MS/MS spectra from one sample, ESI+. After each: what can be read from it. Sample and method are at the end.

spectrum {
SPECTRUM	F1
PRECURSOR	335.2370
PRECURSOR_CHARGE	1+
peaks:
81.070 : 51 C6H9+
95.086 : 90 C7H11+
107.085 : 56 C8H11+
133.101 : 45 C10H13+
154.076 : 37
157.101 : 50 C12H13+
183.878 : 38
185.134 : 46
209.133 : 97 C16H17+
221.133 : 41 C17H17+
223.147 : 43
241.159 : 45 C17H21O+ (loss of C7H10)
317.226 : 254 C24H29+ (loss of H2O)
335.236 : 999 C24H31O+ precursor
}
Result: Ion formula probably C24H31O+. May be an in-source fragment. Confidence 0.54. Observed at 3.9 min.

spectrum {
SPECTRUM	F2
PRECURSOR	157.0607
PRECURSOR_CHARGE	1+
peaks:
68.997 : 41 C3HO2+ (loss of C3H8N2O)
69.034 : 124 C4H5O+ (loss of C2H4N2O2)
71.049 : 27
86.060 : 191 C4H8NO+ (loss of C2HNO2)
97.028 : 999 C5H5O2+ (loss of CH4N2O)
98.032 : 34
114.055 : 278 C5H8NO2+ (loss of HNCO)
115.964 : 26
129.066 : 216 C5H9N2O2+ (loss of CO)
132.065 : 61
157.061 : 914 C6H9N2O3+ precursor
}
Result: The ion is C6H9N2O3+. Likely class: Diazines. May be an in-source fragment. Confidence 1.00. Observed at 4.0 min.

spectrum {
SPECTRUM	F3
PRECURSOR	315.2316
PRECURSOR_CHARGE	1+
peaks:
51.944 : 46
64.978 : 102
67.027 : 51
93.070 : 77 C7H9+
95.085 : 95 C7H11+
107.085 : 81 C8H11+
109.101 : 77 C8H13+
119.085 : 126 C9H11+
121.101 : 81 C9H13+
133.101 : 97 C10H13+
145.101 : 122 C11H13+
147.117 : 131 C11H15+
173.133 : 98 C13H17+
279.210 : 126 C21H27+ (loss of 2 H2O)
297.221 : 364 C21H29O+ (loss of H2O)
315.232 : 999 C21H31O2+ precursor
}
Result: The ion is C21H31O2+. Likely class: Steroids and steroid derivatives. Confidence 1.00. Observed at 4.0 min.

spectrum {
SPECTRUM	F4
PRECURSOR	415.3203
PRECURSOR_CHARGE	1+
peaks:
64.978 : 72
81.070 : 86 C6H9+
93.070 : 61 C7H9+
95.086 : 112 C7H11+
107.086 : 100 C8H11+
109.101 : 128 C8H13+
121.101 : 54 C9H13+
145.101 : 71 C11H13+
147.116 : 81 C11H15+
157.101 : 83 C12H13+
157.877 : 46
159.116 : 87 C12H15+
161.134 : 59
163.165 : 57
169.101 : 63 C13H13+
171.118 : 74
173.133 : 99 C13H17+
195.119 : 59
253.197 : 100
379.301 : 355
397.311 : 387 C27H41O2+ (loss of H2O)
415.321 : 999 C27H43O3+ precursor
}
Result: The ion is C27H43O3+. Likely class: Steroids and steroid derivatives. Confidence 1.00. Observed at 4.0 min.
Structure candidates for C27H42O3 [M+H]+, most likely first: CC1CCC2(OC1)OC1CC3C4CC=C5CC(O)CCC5(C)C4CCC3C1(C)C2C (9%); Pseudodiosgenin, CC1=C(CCC(C)CO)OC2CC3C4CC=C5CC(O)CCC5(C)C4CCC3(C)C12 (5%); other (86%)

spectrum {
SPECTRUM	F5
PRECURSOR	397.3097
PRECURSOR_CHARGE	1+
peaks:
53.971 : 50
67.055 : 69 C5H7+
81.070 : 106 C6H9+
83.038 : 66
95.085 : 66 C7H11+
107.085 : 73 C8H11+
109.101 : 289 C8H13+
119.086 : 73 C9H11+
123.081 : 54 C8H11O+
137.045 : 57
145.101 : 148 C11H13+
147.117 : 73 C11H15+
159.117 : 118 C12H15+
173.132 : 81 C13H17+
187.150 : 77
225.164 : 80 C17H21+
232.866 : 68
239.150 : 64
252.825 : 68
253.194 : 62
260.874 : 67
297.219 : 69
379.257 : 80
379.298 : 481 C27H39O+ (loss of H2O)
397.310 : 999 C27H41O2+ precursor
}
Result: The ion is C27H41O2+. Confidence 0.98. Co-elutes with F4, which gives this ion as a fragment: possibly formed in the source. Observed at 4.0 min.

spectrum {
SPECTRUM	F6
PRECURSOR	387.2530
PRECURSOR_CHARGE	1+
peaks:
81.070 : 104
93.070 : 45 C7H9+
105.070 : 60 C8H9+
107.085 : 36 C8H11+
111.080 : 115
119.085 : 111 C9H11+
121.101 : 34
137.096 : 44
145.101 : 106 C11H13+
147.117 : 39 C11H15+
157.101 : 177 C12H13+
159.117 : 37 C12H15+
169.101 : 49 C13H13+
171.117 : 55 C13H15+
175.112 : 103 C12H15O+
183.117 : 49 C14H15+
197.133 : 39 C15H17+
199.148 : 43 C15H19+
209.132 : 271 C16H17+
213.128 : 34 C15H17O+
223.148 : 118 C17H19+
227.143 : 180 C16H19O+
241.159 : 34 C17H21O+
249.164 : 40
253.158 : 34
293.189 : 44
305.224 : 47
309.186 : 45
315.210 : 109 C24H27+ (loss of H8O4)
333.221 : 357 C24H29O+ (loss of 3 H2O)
334.226 : 35
341.249 : 41
351.232 : 523 C24H31O2+ (loss of 2 H2O)
352.234 : 62
369.242 : 498 C24H33O3+ (loss of H2O)
387.253 : 999 C24H35O4+ precursor
}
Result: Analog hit: 3alpha,6beta,7beta,12alpha-Tetrahydroxy-5beta-cholan-24-oic Acid | CC(CCC(=O)O)C1CCC2C3C(O)C(O)C4CC(O)CCC4(C)C3CC(O)C12C | [M+H-2H2O]+ | delta -2.0157 | -H2. Ion formula C24H35O4+. The formula is firmer than the structure. Observed at 4.0 min.

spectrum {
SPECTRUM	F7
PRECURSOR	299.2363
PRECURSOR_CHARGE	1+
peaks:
55.055 : 25 C4H7+
67.054 : 72 C5H7+
81.070 : 80 C6H9+
93.070 : 74 C7H9+
95.085 : 114 C7H11+
105.070 : 83 C8H9+
107.086 : 69 C8H11+
109.101 : 93 C8H13+
119.085 : 63 C9H11+
121.101 : 119 C9H13+
123.116 : 41 C9H15+
131.086 : 29 C10H11+
133.101 : 74 C10H13+
135.116 : 130 C10H15+
143.085 : 26 C11H11+
145.101 : 97 C11H13+
147.117 : 105 C11H15+
149.133 : 36 C11H17+
159.117 : 89 C12H15+
161.132 : 99 C12H17+
171.117 : 75 C13H15+
173.132 : 86 C13H17+
175.148 : 28 C13H19+
185.132 : 107 C14H17+
197.133 : 25
199.148 : 25 C15H19+
201.164 : 158 C15H21+ (loss of C6H10O)
211.148 : 66 C16H19+ (loss of C5H12O)
225.164 : 58 C17H21+ (loss of C4H10O)
239.181 : 35
241.196 : 40 C18H25+ (loss of C3H6O)
253.195 : 31 C19H25+ (loss of C2H6O)
271.242 : 73 C20H31+ (loss of CO)
281.225 : 472 C21H29+ (loss of H2O)
282.229 : 85
299.236 : 999 C21H31O+ precursor
}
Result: The ion is C21H31O+. Likely class: Steroids and steroid derivatives. Confidence 1.00. Observed at 4.0 min.

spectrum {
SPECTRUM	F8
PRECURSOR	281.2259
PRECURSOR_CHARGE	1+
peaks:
95.085 : 37 C7H11+
105.069 : 28 C8H9+
119.086 : 42 C9H11+
135.117 : 42 C10H15+
143.084 : 28
145.101 : 34 C11H13+
147.117 : 26 C11H15+
157.102 : 27 C12H13+
159.117 : 52 C12H15+
171.117 : 96 C13H15+
180.916 : 26
185.133 : 129 C14H17+ (loss of C7H12)
187.148 : 36 C14H19+ (loss of C7H10)
197.132 : 96 C15H17+ (loss of C6H12)
199.148 : 101 C15H19+ (loss of C6H10)
211.148 : 130 C16H19+ (loss of C5H10)
225.164 : 100 C17H21+ (loss of C4H8)
239.179 : 24 C18H23+ (loss of C3H6)
281.226 : 999 C21H29+ precursor
}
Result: The ion is C21H29+. Confidence 1.00. May be an in-source fragment of F7. Observed at 4.0 min.

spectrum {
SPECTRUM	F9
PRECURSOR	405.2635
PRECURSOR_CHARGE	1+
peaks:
81.070 : 74 C6H9+
85.065 : 87 C5H9O+
93.038 : 65
93.070 : 93 C7H9+
95.086 : 272 C7H11+
105.070 : 99 C8H9+
107.085 : 76 C8H11+
109.101 : 80 C8H13+
119.085 : 72 C9H11+
121.101 : 95 C9H13+
123.081 : 116 C8H11O+
135.081 : 79 C9H11O+
145.101 : 115 C11H13+
157.101 : 119 C12H13+
169.101 : 86 C13H13+
183.116 : 95 C14H15+
185.131 : 252
209.133 : 392 C16H17+
211.148 : 104 C16H19+
227.143 : 175 C16H19O+
233.153 : 100 C15H21O2+
245.153 : 130 C16H21O2+
315.211 : 175 C24H27+ (loss of H10O5)
321.694 : 76
333.220 : 578 C24H29O+ (loss of H8O4)
334.223 : 97
351.231 : 999 C24H31O2+ (loss of 3 H2O)
369.242 : 860 C24H33O3+ (loss of 2 H2O)
377.759 : 79
387.253 : 765 C24H35O4+ (loss of H2O)
405.264 : 346 C24H37O5+ precursor
}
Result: The ion is C24H37O5+. Likely class: Steroids and steroid derivatives. Confidence 1.00. Observed at 4.0 min.

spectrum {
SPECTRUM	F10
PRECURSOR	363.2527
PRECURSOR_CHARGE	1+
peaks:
81.070 : 183 C6H9+
93.070 : 97 C7H9+
95.086 : 79 C7H11+
105.070 : 175 C8H9+
107.086 : 217 C8H11+
109.101 : 96 C8H13+
119.085 : 101 C9H11+
121.101 : 104 C9H13+
131.085 : 61 C10H11+
133.101 : 260 C10H13+
135.116 : 80 C10H15+
143.086 : 51 C11H11+
145.102 : 377 C11H13+
147.116 : 211 C11H15+
149.133 : 52 C11H17+
157.101 : 209 C12H13+
159.117 : 455 C12H15+
159.992 : 51
161.133 : 209 C12H17+
173.132 : 245 C13H17+
187.147 : 53 C14H19+
197.132 : 53 C15H17+
199.148 : 57 C15H19+
211.148 : 50
213.164 : 72 C16H21+
238.076 : 51
251.180 : 109 C19H23+
252.181 : 49
253.195 : 739 C19H25+
271.204 : 179
281.227 : 200 C21H29+ (loss of CH6O4)
299.238 : 268
309.221 : 290 C22H29O+ (loss of 3 H2O)
327.231 : 999 C22H31O2+ (loss of 2 H2O)
328.235 : 73
363.253 : 470 C22H35O4+ precursor
}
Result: Ion C22H35O4+, likely [M+H]+ of C22H34O4; structure open. Likely class: Steroids and steroid derivatives. Confidence 0.83. Observed at 4.1 min.
Structure candidates, most likely first: Dinorhyocholic acid, CC(C(=O)O)C1CCC2C3C(O)C(O)C4CC(O)CCC4(C)C3CCC12C as [M+H-H2O]+ (12%); CC1C(=O)OC2CC3C4CCC5CC(O)C(O)CC5(C)C4CCC3(C)C21 as [M+H]+ (9%); CC(C(=O)O)C1CCC2C3CCC4CC(O)CCC4(C)C3C(=O)CC12C as [M+H]+ (8%); Dinoravicholic acid, CC(C(=O)O)C1C(O)CC2C3C(O)CC4CC(O)CCC4(C)C3CCC21C as [M+H-H2O]+ (7%); other (64%)

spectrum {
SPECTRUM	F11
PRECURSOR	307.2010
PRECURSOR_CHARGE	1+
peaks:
83.086 : 46 C6H11+
122.096 : 362 C8H12N+
126.091 : 70 C7H12NO+
164.107 : 114 C10H14NO+
182.117 : 999 C10H16NO2+
183.121 : 57
247.180 : 178 C15H23N2O+ (loss of C2H4O2)
307.201 : 84 C17H27N2O3+ precursor
}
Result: Ion formula probably C17H27N2O3+. Confidence 0.51. Observed at 4.1 min.

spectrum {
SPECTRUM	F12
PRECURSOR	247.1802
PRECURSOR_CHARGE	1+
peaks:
75.036 : 33
83.086 : 39
121.089 : 54
122.096 : 999 C8H12N+
126.091 : 168 C7H12NO+
247.183 : 286 C15H23N2O+ precursor
}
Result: The ion is C15H23N2O+. Confidence 0.98. Observed at 4.1 min.

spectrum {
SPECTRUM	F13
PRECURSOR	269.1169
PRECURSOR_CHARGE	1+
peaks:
121.038 : 32
121.065 : 118 C8H9O+
147.080 : 51 C10H11O+
157.061 : 264
175.075 : 999 C11H11O2+ (loss of C6H6O)
176.078 : 35
227.139 : 35
251.106 : 362 C17H15O2+ (loss of H2O)
269.116 : 602 C17H17O3+ precursor
}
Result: The ion is C17H17O3+. Confidence 1.00. Observed at 4.1 min.

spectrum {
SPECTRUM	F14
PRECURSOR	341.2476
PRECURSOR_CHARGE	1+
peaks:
66.951 : 61
67.048 : 56
105.070 : 82 C8H9+
119.086 : 80 C9H11+
130.913 : 66
131.085 : 92 C10H11+
133.102 : 72 C10H13+
145.101 : 94 C11H13+
159.117 : 148 C12H15+
161.132 : 230 C12H17+
192.988 : 76
213.165 : 93
277.783 : 64
323.238 : 103
341.248 : 999 C23H33O2+ precursor
}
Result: The ion is C23H33O2+. Confidence 0.94. Observed at 4.1 min.
Structure candidates for C23H32O2 [M+H]+, most likely first: Medrogestone, CC(=O)C1(C)CCC2C3C=C(C)C4=CC(=O)CCC4(C)C3CCC21C (34%); CC=C1CCC2C(=C1C)CC1C2CC=C2CC(OC(C)=O)CCC21C (19%); other (47%)

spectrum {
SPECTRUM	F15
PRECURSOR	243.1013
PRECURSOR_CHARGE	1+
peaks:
94.903 : 50
105.070 : 195 C8H9+
107.049 : 544 C7H7O+
114.915 : 48
123.044 : 828 C7H7O2+
133.065 : 999 C9H9O+
153.067 : 51
216.050 : 68
}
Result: The ion is C15H15O3+. Likely class: Isoflavonoids. Confidence 1.00. Observed at 4.2 min.

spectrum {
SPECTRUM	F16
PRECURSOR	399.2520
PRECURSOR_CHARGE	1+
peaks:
52.983 : 39
83.024 : 46
85.065 : 51 C5H9O+
107.086 : 193 C8H11+
135.080 : 54 C9H11O+
145.101 : 94 C11H13+
159.117 : 64 C12H15+
273.149 : 332 C17H21O3+
353.248 : 235 C24H33O2+ (loss of CH2O2)
363.232 : 191 C25H31O2+ (loss of 2 H2O)
381.241 : 252 C25H33O3+ (loss of H2O)
399.252 : 999 C25H35O4+ precursor
}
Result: The ion is C25H35O4+. Confidence 1.00. Observed at 4.2 min.

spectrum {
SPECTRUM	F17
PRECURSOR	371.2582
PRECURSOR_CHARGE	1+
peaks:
81.070 : 139 C6H9+
93.070 : 95 C7H9+
95.086 : 167 C7H11+
105.070 : 55 C8H9+
107.085 : 179 C8H11+
109.101 : 102 C8H13+
119.086 : 120 C9H11+
121.101 : 102 C9H13+
131.085 : 116 C10H11+
133.101 : 121 C10H13+
135.117 : 112 C10H15+
143.086 : 55 C11H11+
145.102 : 150 C11H13+
147.117 : 113 C11H15+
157.101 : 246 C12H13+
159.117 : 316 C12H15+
161.132 : 50 C12H17+
173.132 : 125 C13H17+
175.112 : 168 C12H15O+
183.117 : 100 C14H15+
185.132 : 97 C14H17+
197.132 : 98 C15H17+
199.148 : 116 C15H19+
211.148 : 164 C16H19+
225.164 : 97 C17H21+
229.158 : 102 C16H21O+
237.163 : 47
252.186 : 114 C19H24+•
253.193 : 108
311.200 : 49 C21H27O2+ (loss of C3H8O)
317.225 : 116 C24H29+ (loss of 3 H2O)
325.252 : 55 C23H33O+ (loss of CH2O2)
335.237 : 260 C24H31O+ (loss of 2 H2O)
353.248 : 869 C24H33O2+ (loss of H2O)
354.251 : 122
371.260 : 999 C24H35O3+ precursor
}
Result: The ion is C24H35O3+. Likely class: Steroids and steroid derivatives. Confidence 1.00. Observed at 4.2 min.

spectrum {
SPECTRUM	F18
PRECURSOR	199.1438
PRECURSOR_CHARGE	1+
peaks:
55.055 : 61 C4H7+
69.070 : 754 C5H9+
70.074 : 30
74.097 : 80 C4H12N+
86.096 : 32
87.019 : 42 C2H3N2O2+
100.076 : 26
111.117 : 131 C8H15+ (loss of C2H4N2O2)
138.128 : 63 C9H16N+ (loss of CH3NO2)
139.112 : 999 C9H15O+ (loss of CH4N2O)
140.115 : 56
156.138 : 83 C9H18NO+ (loss of HNCO)
199.147 : 43
}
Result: The ion is C10H19N2O2+. Confidence 1.00. Observed at 4.2 min.

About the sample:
Organism or sample type: Rattus
MS platform: Q Exactive
Preparation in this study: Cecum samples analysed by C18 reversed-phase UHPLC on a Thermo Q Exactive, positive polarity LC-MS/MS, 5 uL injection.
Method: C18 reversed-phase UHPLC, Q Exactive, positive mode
Material: cecum
Project: SEED - Rat Cecum
Keywords: SEED, CMI, rat, cecum
